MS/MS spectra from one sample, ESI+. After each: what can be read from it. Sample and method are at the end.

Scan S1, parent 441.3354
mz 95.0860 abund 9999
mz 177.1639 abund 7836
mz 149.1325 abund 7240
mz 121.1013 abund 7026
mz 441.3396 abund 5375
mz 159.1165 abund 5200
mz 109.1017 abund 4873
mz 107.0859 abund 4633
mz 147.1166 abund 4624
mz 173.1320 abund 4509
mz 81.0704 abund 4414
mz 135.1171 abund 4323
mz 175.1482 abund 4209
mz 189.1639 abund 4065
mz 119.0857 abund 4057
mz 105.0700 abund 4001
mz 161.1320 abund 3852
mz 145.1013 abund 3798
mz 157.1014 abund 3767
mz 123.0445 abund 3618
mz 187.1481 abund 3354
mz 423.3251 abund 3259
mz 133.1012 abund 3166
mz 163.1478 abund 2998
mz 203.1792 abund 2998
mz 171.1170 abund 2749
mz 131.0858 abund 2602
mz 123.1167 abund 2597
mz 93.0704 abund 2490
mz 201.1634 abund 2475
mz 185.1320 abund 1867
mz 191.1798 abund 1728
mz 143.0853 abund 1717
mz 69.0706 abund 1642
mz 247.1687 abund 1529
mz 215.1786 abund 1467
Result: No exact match. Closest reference: Asiatic Acid, CC1CCC2(C(=O)O)CCC3(C)C(=CCC4C5(C)CC(O)C(O)C(C)(CO)C5CCC43C)C2C1C ([M+H-H2O]+ 471.3469), shifted by -30.0106 (-CH2O). Ion formula C29H45O3+. The formula is firmer than the structure. Retention 5.4 min.
Annotated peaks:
  69.0706 C5H9+
  81.0704 C6H9+
  93.0704 C7H9+
  95.0860 C7H11+
  105.0700 C8H9+
  107.0859 C8H11+
  109.1017 C8H13+
  119.0857 C9H11+
  121.1013 C9H13+
  131.0858 C10H11+
  133.1012 C10H13+
  135.1171 C10H15+
  143.0853 C11H11+
  145.1013 C11H13+
  147.1166 C11H15+
  149.1325 C11H17+
  157.1014 C12H13+
  159.1165 C12H15+
  161.1320 C12H17+
  163.1478 C12H19+
  171.1170 C13H15+
  173.1320 C13H17+
  175.1482 C13H19+
  177.1639 C13H21+
  187.1481 C14H19+
  189.1639 C14H21+
  191.1798 C14H23+
  201.1634 C15H21+
  203.1792 C15H23+
  247.1687 C16H23O2+ (loss of C13H22O)
  423.3251 C29H43O2+ (loss of H2O)
  441.3396 C29H45O3+ (precursor)

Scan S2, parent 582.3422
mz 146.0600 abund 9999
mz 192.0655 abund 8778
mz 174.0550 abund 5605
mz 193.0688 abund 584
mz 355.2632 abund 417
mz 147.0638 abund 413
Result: Likely formula C34H47NO7 ([M+H]+, ion C34H48NO7+). Retention 5.5 min.
Annotated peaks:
  146.0600 C9H8NO+
  174.0550 C10H8NO2+
  192.0655 C10H10NO3+
  355.2632 C24H35O2+
Candidates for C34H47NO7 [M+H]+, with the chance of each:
  CC(CCC(=O)O)C1CCC2C3C(O)CC4CC(OC(=O)CC5C(=O)Nc6ccccc65)CCC4(C)C3CC(O)C12C (in silico) (0.17)
  something else (0.83)

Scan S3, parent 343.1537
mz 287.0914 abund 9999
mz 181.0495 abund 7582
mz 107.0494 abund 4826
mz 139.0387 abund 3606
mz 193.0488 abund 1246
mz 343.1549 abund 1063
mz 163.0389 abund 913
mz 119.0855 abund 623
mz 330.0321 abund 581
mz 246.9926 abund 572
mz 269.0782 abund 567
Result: The ion is C20H23O5+. Likely class: Linear 1,3-diarylpropanoids. Retention 5.6 min.
Annotated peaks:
  107.0494 C7H7O+
  119.0855 C9H11+
  139.0387 C7H7O3+
  163.0389 C9H7O3+ (loss of C11H16O2)
  181.0495 C9H9O4+ (loss of C11H14O)
  287.0914 C16H15O5+ (loss of C4H8)
  343.1549 C20H23O5+ (precursor)

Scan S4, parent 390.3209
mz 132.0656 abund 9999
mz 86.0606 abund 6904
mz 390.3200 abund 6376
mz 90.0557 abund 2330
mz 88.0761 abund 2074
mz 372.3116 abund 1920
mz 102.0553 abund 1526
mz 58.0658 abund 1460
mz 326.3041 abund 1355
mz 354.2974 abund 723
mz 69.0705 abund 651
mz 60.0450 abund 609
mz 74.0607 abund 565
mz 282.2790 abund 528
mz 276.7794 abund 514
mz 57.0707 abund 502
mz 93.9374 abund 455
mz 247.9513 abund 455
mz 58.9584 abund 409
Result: Likely formula C21H43NO5 ([M+H]+, ion C21H44NO5+). Retention 5.8 min.
Annotated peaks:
  57.0707 C4H9+
  58.0658 C3H8N+
  60.0450 C2H6NO+
  69.0705 C5H9+
  74.0607 C3H8NO+
  86.0606 C4H8NO+
  88.0761 C4H10NO+
  90.0557 C3H8NO2+
  102.0553 C4H8NO2+
  132.0656 C5H10NO3+
  282.2790 C18H36NO+ (loss of C3H8O4)
  372.3116 C21H42NO4+ (loss of H2O)
  390.3200 C21H44NO5+ (precursor)
Candidates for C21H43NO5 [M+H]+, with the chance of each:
  CCCCCCCCCCCCCCC(O)C(O)C(CO)NC(C)C(=O)O (in silico) (0.18)
  something else (0.82)

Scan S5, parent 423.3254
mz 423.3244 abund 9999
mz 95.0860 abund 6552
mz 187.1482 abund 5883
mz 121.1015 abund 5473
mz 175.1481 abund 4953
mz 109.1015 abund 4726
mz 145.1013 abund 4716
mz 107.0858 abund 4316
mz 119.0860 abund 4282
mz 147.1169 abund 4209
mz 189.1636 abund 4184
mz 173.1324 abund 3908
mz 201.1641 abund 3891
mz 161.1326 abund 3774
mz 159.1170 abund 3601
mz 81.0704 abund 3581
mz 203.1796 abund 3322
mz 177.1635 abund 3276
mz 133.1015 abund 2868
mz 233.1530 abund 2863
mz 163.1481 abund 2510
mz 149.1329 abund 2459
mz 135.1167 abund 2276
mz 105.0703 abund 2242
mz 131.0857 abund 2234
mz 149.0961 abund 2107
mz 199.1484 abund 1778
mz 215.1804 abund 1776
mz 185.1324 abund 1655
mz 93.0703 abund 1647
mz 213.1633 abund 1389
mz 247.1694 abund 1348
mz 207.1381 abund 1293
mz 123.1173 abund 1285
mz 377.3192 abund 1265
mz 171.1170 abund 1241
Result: The ion is C29H43O2+. Retention 5.9 min.
Annotated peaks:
  81.0704 C6H9+
  93.0703 C7H9+
  95.0860 C7H11+
  105.0703 C8H9+
  107.0858 C8H11+
  109.1015 C8H13+
  119.0860 C9H11+
  121.1015 C9H13+
  123.1173 C9H15+
  131.0857 C10H11+
  133.1015 C10H13+
  135.1167 C10H15+
  145.1013 C11H13+
  147.1169 C11H15+
  149.0961 C10H13O+
  149.1329 C11H17+
  159.1170 C12H15+
  161.1326 C12H17+
  163.1481 C12H19+
  171.1170 C13H15+
  173.1324 C13H17+
  175.1481 C13H19+
  177.1635 C13H21+
  185.1324 C14H17+
  187.1482 C14H19+
  189.1636 C14H21+
  199.1484 C15H19+
  201.1641 C15H21+
  203.1796 C15H23+
  207.1381 C13H19O2+
  213.1633 C16H21+
  215.1804 C16H23+
  233.1530 C15H21O2+ (loss of C14H22)
  247.1694 C16H23O2+ (loss of C13H20)
  423.3244 C29H43O2+ (precursor)

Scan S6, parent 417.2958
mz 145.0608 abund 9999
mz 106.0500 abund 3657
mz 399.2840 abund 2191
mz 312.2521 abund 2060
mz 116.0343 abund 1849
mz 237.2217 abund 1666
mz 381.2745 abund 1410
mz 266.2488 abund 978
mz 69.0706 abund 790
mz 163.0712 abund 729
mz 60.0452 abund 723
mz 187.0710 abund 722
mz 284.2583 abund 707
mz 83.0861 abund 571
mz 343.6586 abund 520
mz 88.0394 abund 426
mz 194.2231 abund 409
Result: Likely formula C21H40N2O6 ([M+H]+, ion C21H41N2O6+). Likely class: Carboxylic acids and derivatives. Retention 6.0 min.
Annotated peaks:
  60.0452 C2H6NO+
  69.0706 C5H9+
  83.0861 C6H11+
  88.0394 C3H6NO2+
  106.0500 C3H8NO3+
  116.0343 C4H6NO3+
  145.0608 C5H9N2O3+
  163.0712 C5H11N2O4+
  187.0710 C7H11N2O4+
  237.2217 C16H29O+ (loss of C5H12N2O5)
  266.2488 C17H32NO+ (loss of C4H9NO5)
  284.2583 C17H34NO2+ (loss of C4H7NO4)
  381.2745 C21H37N2O4+ (loss of 2 H2O)
Candidates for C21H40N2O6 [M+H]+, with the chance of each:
  CCCCCCCCCCCCCC(O)CC(=O)NCC(=O)NC(CO)C(=O)O (in silico) (0.15)
  CC(C)CCCCCCCCCCC(O)CC(=O)NCC(=O)NC(CO)C(=O)O (in silico) (0.06)
  something else (0.79)

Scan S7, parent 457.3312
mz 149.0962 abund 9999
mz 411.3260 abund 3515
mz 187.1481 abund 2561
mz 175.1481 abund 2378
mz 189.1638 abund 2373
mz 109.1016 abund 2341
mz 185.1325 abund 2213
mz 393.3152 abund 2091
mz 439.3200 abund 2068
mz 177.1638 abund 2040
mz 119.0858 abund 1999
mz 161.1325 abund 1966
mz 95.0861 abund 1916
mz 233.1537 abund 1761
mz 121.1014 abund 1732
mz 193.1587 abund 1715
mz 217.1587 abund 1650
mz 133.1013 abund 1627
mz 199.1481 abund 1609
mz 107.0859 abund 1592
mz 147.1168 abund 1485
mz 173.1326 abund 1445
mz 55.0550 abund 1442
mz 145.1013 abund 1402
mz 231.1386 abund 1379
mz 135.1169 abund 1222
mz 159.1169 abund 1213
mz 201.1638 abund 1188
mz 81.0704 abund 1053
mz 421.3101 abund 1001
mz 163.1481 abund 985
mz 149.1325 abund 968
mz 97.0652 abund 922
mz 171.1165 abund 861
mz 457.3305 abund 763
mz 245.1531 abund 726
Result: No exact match. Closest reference: Betulonic acid, C=C(C)C1CCC2(C(=O)O)CCC3(C)C(CCC4C5(C)CCC(=O)C(C)(C)C5CCC43C)C12 ([M+H]+ 455.3520), shifted by +1.9793 (+O -CH2). Formula C29H44O4, [M+H]+. The formula is firmer than the structure. Retention 6.1 min.
Annotated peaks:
  81.0704 C6H9+
  95.0861 C7H11+
  97.0652 C6H9O+
  107.0859 C8H11+
  109.1016 C8H13+
  119.0858 C9H11+
  121.1014 C9H13+
  133.1013 C10H13+
  135.1169 C10H15+
  145.1013 C11H13+
  147.1168 C11H15+
  149.0962 C10H13O+
  149.1325 C11H17+
  159.1169 C12H15+
  161.1325 C12H17+
  163.1481 C12H19+
  171.1165 C13H15+
  173.1326 C13H17+
  175.1481 C13H19+
  177.1638 C13H21+
  185.1325 C14H17+
  187.1481 C14H19+
  189.1638 C14H21+
  193.1587 C13H21O+
  201.1638 C15H21+
  217.1587 C15H21O+
  233.1537 C15H21O2+
  393.3152 C28H41O+ (loss of CH2O2 + H2O)
  411.3260 C28H43O2+ (loss of CH2O2)
  439.3200 C29H43O3+ (loss of H2O)
  457.3305 C29H45O4+ (precursor)

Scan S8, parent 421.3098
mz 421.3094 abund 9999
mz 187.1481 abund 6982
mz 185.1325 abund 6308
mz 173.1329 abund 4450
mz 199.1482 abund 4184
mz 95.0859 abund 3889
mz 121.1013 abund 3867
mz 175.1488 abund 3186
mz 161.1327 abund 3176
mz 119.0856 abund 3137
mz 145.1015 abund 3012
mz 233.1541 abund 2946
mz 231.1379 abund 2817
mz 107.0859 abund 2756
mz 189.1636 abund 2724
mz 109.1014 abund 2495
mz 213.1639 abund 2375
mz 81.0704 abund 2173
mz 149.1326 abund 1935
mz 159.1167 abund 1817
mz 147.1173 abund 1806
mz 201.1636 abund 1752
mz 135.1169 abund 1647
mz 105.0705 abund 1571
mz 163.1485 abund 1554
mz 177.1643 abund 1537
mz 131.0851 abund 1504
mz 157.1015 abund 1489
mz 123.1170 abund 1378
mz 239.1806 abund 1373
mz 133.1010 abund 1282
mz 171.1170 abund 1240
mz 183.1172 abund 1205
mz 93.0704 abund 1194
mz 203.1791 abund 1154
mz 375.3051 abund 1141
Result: The ion is C29H41O2+. Retention 6.1 min.
Annotated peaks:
  81.0704 C6H9+
  93.0704 C7H9+
  95.0859 C7H11+
  105.0705 C8H9+
  107.0859 C8H11+
  109.1014 C8H13+
  119.0856 C9H11+
  121.1013 C9H13+
  123.1170 C9H15+
  131.0851 C10H11+
  133.1010 C10H13+
  135.1169 C10H15+
  145.1015 C11H13+
  147.1173 C11H15+
  149.1326 C11H17+
  157.1015 C12H13+
  159.1167 C12H15+
  161.1327 C12H17+
  163.1485 C12H19+
  171.1170 C13H15+
  173.1329 C13H17+
  175.1488 C13H19+
  177.1643 C13H21+
  183.1172 C14H15+
  185.1325 C14H17+
  187.1481 C14H19+
  189.1636 C14H21+
  199.1482 C15H19+
  201.1636 C15H21+
  203.1791 C15H23+
  213.1639 C16H21+
  231.1379 C15H19O2+ (loss of C14H22)
  233.1541 C15H21O2+ (loss of C14H20)
  239.1806 C18H23+ (loss of C11H18O2)
  375.3051 C28H39+ (loss of CH2O2)
  421.3094 C29H41O2+ (precursor)

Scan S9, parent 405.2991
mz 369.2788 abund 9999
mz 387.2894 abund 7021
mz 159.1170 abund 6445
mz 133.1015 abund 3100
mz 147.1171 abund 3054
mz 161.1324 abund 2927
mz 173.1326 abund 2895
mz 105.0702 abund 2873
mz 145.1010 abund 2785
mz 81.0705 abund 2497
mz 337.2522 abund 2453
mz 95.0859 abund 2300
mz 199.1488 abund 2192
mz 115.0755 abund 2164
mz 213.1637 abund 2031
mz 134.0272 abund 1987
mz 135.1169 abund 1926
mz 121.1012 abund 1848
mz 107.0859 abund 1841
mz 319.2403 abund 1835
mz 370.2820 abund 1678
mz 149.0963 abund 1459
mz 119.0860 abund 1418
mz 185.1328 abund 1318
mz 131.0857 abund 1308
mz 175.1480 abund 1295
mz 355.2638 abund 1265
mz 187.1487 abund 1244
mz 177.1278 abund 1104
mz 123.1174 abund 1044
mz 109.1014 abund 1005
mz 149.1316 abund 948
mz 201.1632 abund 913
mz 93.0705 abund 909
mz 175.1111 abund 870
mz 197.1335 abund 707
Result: [M+H]+ of C25H40O4; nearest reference COC(=O)CCC(C)C1CCC2C3CC(=O)C4CC(O)CCC4(C)C3CCC12C, or a close isomer. Class: Steroids and steroid derivatives. Retention 6.3 min.
Annotated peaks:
  81.0705 C6H9+
  93.0705 C7H9+
  95.0859 C7H11+
  105.0702 C8H9+
  107.0859 C8H11+
  109.1014 C8H13+
  115.0755 C6H11O2+
  119.0860 C9H11+
  121.1012 C9H13+
  131.0857 C10H11+
  133.1015 C10H13+
  135.1169 C10H15+
  145.1010 C11H13+
  147.1171 C11H15+
  159.1170 C12H15+
  161.1324 C12H17+
  173.1326 C13H17+
  175.1111 C12H15O+
  175.1480 C13H19+
  177.1278 C12H17O+
  185.1328 C14H17+
  187.1487 C14H19+
  199.1488 C15H19+
  201.1632 C15H21+
  213.1637 C16H21+ (loss of C9H20O4)
  337.2522 C24H33O+ (loss of CH8O3)
  355.2638 C24H35O2+ (loss of CH6O2)
  369.2788 C25H37O2+ (loss of 2 H2O)
  387.2894 C25H39O3+ (loss of H2O)

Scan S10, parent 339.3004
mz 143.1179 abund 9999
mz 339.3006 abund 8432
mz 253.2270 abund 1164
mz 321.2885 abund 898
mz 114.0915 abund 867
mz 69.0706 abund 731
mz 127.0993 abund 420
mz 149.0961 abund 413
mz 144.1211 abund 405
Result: Ion formula probably C20H39N2O2+. Retention 6.3 min.
Annotated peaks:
  69.0706 C5H9+
  114.0915 C6H12NO+
  143.1179 C7H15N2O+ (loss of C13H24O)
  149.0961 C10H13O+ (loss of C10H26N2O)
  253.2270 C15H29N2O+ (loss of C5H10O)
  339.3006 C20H39N2O2+ (precursor)

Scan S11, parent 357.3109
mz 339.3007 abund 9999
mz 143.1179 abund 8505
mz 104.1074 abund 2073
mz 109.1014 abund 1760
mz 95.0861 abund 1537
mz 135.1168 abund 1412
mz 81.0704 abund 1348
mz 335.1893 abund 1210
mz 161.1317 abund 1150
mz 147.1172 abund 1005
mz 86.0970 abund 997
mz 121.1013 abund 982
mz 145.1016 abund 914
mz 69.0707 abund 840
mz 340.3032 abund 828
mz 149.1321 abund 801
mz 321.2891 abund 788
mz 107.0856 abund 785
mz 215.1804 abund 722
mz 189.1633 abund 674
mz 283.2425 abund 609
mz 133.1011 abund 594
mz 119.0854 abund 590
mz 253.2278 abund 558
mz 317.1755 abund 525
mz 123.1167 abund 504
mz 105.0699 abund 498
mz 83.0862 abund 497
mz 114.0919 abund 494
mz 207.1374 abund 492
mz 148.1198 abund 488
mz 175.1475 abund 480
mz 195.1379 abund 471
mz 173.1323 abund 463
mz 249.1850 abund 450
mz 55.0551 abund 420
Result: Likely formula C20H40N2O3 ([M+H]+, ion C20H41N2O3+). Retention 6.3 min.
Annotated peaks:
  55.0551 C4H7+
  69.0707 C5H9+
  81.0704 C6H9+
  83.0862 C6H11+
  86.0970 C5H12N+
  95.0861 C7H11+
  104.1074 C5H14NO+
  105.0699 C8H9+
  107.0856 C8H11+
  109.1014 C8H13+
  114.0919 C6H12NO+
  119.0854 C9H11+
  121.1013 C9H13+
  123.1167 C9H15+
  133.1011 C10H13+
  135.1168 C10H15+
  143.1179 C7H15N2O+
  145.1016 C11H13+
  147.1172 C11H15+
  149.1321 C11H17+
  173.1323 C13H17+ (loss of C7H24N2O3)
  175.1475 C13H19+ (loss of C7H22N2O3)
  189.1633 C14H21+ (loss of C6H20N2O3)
  195.1379 C12H19O2+ (loss of C8H22N2O)
  253.2278 C15H29N2O+ (loss of C5H12O2)
  339.3007 C20H39N2O2+ (loss of H2O)

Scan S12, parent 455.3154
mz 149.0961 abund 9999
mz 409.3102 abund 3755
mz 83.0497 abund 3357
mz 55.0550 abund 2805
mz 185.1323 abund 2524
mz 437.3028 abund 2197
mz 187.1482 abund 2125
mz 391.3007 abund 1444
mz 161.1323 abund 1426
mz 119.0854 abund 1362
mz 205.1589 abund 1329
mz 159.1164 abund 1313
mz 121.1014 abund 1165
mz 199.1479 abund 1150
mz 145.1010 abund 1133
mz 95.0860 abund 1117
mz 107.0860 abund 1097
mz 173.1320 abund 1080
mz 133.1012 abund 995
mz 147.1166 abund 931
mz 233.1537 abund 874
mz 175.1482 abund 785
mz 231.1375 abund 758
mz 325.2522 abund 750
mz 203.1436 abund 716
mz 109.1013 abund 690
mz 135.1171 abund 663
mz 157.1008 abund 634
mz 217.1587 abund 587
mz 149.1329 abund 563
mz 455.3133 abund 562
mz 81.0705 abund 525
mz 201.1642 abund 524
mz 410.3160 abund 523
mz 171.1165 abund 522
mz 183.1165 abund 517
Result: The ion is C29H43O4+. Retention 6.5 min.
Annotated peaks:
  55.0550 C4H7+
  81.0705 C6H9+
  83.0497 C5H7O+
  95.0860 C7H11+
  107.0860 C8H11+
  109.1013 C8H13+
  119.0854 C9H11+
  121.1014 C9H13+
  133.1012 C10H13+
  135.1171 C10H15+
  145.1010 C11H13+
  147.1166 C11H15+
  149.0961 C10H13O+
  149.1329 C11H17+
  157.1008 C12H13+
  159.1164 C12H15+
  161.1323 C12H17+
  171.1165 C13H15+
  173.1320 C13H17+
  175.1482 C13H19+
  183.1165 C14H15+
  185.1323 C14H17+
  187.1482 C14H19+
  199.1479 C15H19+
  201.1642 C15H21+
  203.1436 C14H19O+
  205.1589 C14H21O+
  217.1587 C15H21O+
  231.1375 C15H19O2+
  233.1537 C15H21O2+
  325.2522 C23H33O+ (loss of C6H10O3)
  391.3007 C28H39O+ (loss of CH2O2 + H2O)
  409.3102 C28H41O2+ (loss of CH2O2)
  455.3133 C29H43O4+ (precursor)

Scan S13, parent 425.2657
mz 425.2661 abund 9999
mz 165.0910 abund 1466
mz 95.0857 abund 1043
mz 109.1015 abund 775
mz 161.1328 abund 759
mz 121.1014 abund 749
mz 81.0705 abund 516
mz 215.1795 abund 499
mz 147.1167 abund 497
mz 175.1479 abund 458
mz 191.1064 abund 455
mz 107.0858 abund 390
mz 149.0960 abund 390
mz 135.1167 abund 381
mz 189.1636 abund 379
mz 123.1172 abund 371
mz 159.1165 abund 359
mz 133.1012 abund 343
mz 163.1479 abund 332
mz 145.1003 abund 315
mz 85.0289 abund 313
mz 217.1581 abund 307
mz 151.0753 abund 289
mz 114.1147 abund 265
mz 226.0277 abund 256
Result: The ion is C25H38NaO4+. Another ion of the same compound would help confirm this. Retention 6.5 min.
Annotated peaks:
  81.0705 C6H9+
  85.0289 C4H5O2+
  95.0857 C7H11+
  107.0858 C8H11+
  109.1015 C8H13+
  121.1014 C9H13+
  123.1172 C9H15+
  133.1012 C10H13+
  135.1167 C10H15+
  147.1167 C11H15+
  149.0960 C10H13O+
  151.0753 C9H11O2+
  159.1165 C12H15+
  161.1328 C12H17+
  163.1479 C12H19+
  165.0910 C10H13O2+
  175.1479 C13H19+
  189.1636 C14H21+
  191.1064 C12H15O2+
  215.1795 C16H23+
  217.1581 C15H21O+
  425.2661 C25H38NaO4+ (precursor)

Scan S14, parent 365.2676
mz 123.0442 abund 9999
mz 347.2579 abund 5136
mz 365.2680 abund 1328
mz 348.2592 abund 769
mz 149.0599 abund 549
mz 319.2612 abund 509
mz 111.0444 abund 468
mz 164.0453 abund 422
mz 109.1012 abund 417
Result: The ion is C22H37O4+. Retention 6.6 min.
Annotated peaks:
  109.1012 C8H13+
  111.0444 C6H7O2+
  123.0442 C7H7O2+
  149.0599 C9H9O2+
  347.2579 C22H35O3+ (loss of H2O)
  365.2680 C22H37O4+ (precursor)

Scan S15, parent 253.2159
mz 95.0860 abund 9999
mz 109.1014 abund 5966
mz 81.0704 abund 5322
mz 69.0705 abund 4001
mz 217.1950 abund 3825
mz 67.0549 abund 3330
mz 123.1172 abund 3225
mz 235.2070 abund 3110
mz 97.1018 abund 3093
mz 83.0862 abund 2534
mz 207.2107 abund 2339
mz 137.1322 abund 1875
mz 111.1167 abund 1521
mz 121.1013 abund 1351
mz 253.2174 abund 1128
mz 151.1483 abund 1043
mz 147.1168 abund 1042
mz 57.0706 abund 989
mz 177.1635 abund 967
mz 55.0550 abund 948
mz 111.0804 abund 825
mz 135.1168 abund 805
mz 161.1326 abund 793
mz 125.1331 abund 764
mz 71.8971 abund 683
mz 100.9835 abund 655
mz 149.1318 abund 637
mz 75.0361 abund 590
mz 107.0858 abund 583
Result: The ion is C16H29O2+. Retention 6.6 min.
Annotated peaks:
  55.0550 C4H7+ (loss of C12H22O2)
  57.0706 C4H9+ (loss of C12H20O2)
  67.0549 C5H7+ (loss of C11H22O2)
  69.0705 C5H9+ (loss of C11H20O2)
  81.0704 C6H9+ (loss of C10H20O2)
  83.0862 C6H11+ (loss of C10H18O2)
  95.0860 C7H11+ (loss of C9H18O2)
  97.1018 C7H13+ (loss of C9H16O2)
  107.0858 C8H11+ (loss of C8H18O2)
  109.1014 C8H13+ (loss of C8H16O2)
  111.0804 C7H11O+ (loss of C9H18O)
  111.1167 C8H15+ (loss of C8H14O2)
  121.1013 C9H13+ (loss of C7H16O2)
  123.1172 C9H15+ (loss of C7H14O2)
  125.1331 C9H17+ (loss of C7H12O2)
  135.1168 C10H15+ (loss of C6H14O2)
  137.1322 C10H17+ (loss of C6H12O2)
  149.1318 C11H17+ (loss of C5H12O2)
  151.1483 C11H19+ (loss of C5H10O2)
  177.1635 C13H21+ (loss of C3H8O2)
  207.2107 C15H27+ (loss of CH2O2)
  217.1950 C16H25+ (loss of 2 H2O)
  235.2070 C16H27O+ (loss of H2O)
  253.2174 C16H29O2+ (precursor)

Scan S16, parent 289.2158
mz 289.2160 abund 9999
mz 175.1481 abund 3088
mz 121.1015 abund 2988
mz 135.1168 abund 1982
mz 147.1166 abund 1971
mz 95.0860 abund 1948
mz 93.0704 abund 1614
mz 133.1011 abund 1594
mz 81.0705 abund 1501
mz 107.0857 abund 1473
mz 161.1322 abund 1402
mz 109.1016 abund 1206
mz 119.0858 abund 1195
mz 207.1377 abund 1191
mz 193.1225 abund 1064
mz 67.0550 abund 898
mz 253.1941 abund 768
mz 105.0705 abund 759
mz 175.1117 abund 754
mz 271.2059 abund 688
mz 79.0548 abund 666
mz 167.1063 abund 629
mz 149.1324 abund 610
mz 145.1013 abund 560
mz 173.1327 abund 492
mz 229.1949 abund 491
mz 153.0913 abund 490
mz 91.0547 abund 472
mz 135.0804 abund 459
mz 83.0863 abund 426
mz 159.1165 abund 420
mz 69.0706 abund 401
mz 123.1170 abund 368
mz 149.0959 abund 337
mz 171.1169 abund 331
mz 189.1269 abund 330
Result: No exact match. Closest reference: FA 20:4;O ([M+H-H2O]+ 303.2319), shifted by -14.0157 (-CH2). That gives C19H29O2+. Treat the relationship as a lead only. Retention 6.7 min.
Annotated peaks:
  67.0550 C5H7+
  69.0706 C5H9+
  79.0548 C6H7+
  81.0705 C6H9+
  83.0863 C6H11+
  91.0547 C7H7+ (loss of C12H22O2)
  93.0704 C7H9+ (loss of C12H20O2)
  95.0860 C7H11+ (loss of C12H18O2)
  105.0705 C8H9+ (loss of C11H20O2)
  107.0857 C8H11+ (loss of C11H18O2)
  109.1016 C8H13+ (loss of C11H16O2)
  119.0858 C9H11+ (loss of C10H18O2)
  121.1015 C9H13+ (loss of C10H16O2)
  123.1170 C9H15+ (loss of C10H14O2)
  133.1011 C10H13+ (loss of C9H16O2)
  135.0804 C9H11O+ (loss of C10H18O)
  135.1168 C10H15+ (loss of C9H14O2)
  145.1013 C11H13+ (loss of C8H16O2)
  147.1166 C11H15+ (loss of C8H14O2)
  149.0959 C10H13O+ (loss of C9H16O)
  149.1324 C11H17+ (loss of C8H12O2)
  153.0913 C9H13O2+ (loss of C10H16)
  159.1165 C12H15+ (loss of C7H14O2)
  161.1322 C12H17+ (loss of C7H12O2)
  167.1063 C10H15O2+ (loss of C9H14)
  171.1169 C13H15+ (loss of C6H14O2)
  173.1327 C13H17+ (loss of C6H12O2)
  175.1481 C13H19+ (loss of C6H10O2)
  193.1225 C12H17O2+ (loss of C7H12)
  207.1377 C13H19O2+ (loss of C6H10)
  271.2059 C19H27O+ (loss of H2O)
  289.2160 C19H29O2+ (precursor)

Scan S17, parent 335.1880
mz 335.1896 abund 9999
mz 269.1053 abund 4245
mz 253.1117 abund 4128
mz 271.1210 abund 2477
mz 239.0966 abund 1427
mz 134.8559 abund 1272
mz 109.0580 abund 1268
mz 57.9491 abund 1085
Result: Unknown. Retention 6.8 min.

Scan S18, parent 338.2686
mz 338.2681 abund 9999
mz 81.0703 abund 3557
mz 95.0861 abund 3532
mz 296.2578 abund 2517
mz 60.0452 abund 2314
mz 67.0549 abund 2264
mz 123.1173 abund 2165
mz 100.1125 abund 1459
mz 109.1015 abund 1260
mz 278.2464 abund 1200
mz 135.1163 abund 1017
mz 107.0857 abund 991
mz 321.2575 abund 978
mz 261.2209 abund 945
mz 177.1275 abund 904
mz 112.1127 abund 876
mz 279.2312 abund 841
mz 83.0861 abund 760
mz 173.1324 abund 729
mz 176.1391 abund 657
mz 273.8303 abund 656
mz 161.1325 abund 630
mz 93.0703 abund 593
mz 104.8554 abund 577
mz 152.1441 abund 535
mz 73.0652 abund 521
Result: The ion is C20H36NO3+. Retention 6.8 min.
Annotated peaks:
  60.0452 C2H6NO+
  67.0549 C5H7+
  73.0652 C4H9O+
  81.0703 C6H9+
  83.0861 C6H11+
  93.0703 C7H9+
  95.0861 C7H11+
  100.1125 C6H14N+
  107.0857 C8H11+
  109.1015 C8H13+
  112.1127 C7H14N+
  123.1173 C9H15+
  135.1163 C10H15+
  152.1441 C10H18N+ (loss of C10H18O3)
  161.1325 C12H17+ (loss of C8H19NO3)
  173.1324 C13H17+ (loss of C7H19NO3)
  177.1275 C12H17O+ (loss of C8H19NO2)
  261.2209 C18H29O+ (loss of C2H7NO2)
  279.2312 C18H31O2+ (loss of C2H5NO)
  296.2578 C18H34NO2+ (loss of C2H2O)
  338.2681 C20H36NO3+ (precursor)

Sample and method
Organism: Rattus norvegicus
Acquired on: Q Exactive
Treatment: control diet
Time: time point 1
Strain: Sprague Dawley
Latitude and longitude as deposited: 42.06 N, 87.67 W
Method: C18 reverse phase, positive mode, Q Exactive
Extract: methanol-water methanol-water (1:1)
Material: feces
Dataset: ONR Primary - Stool and Plasma
Repository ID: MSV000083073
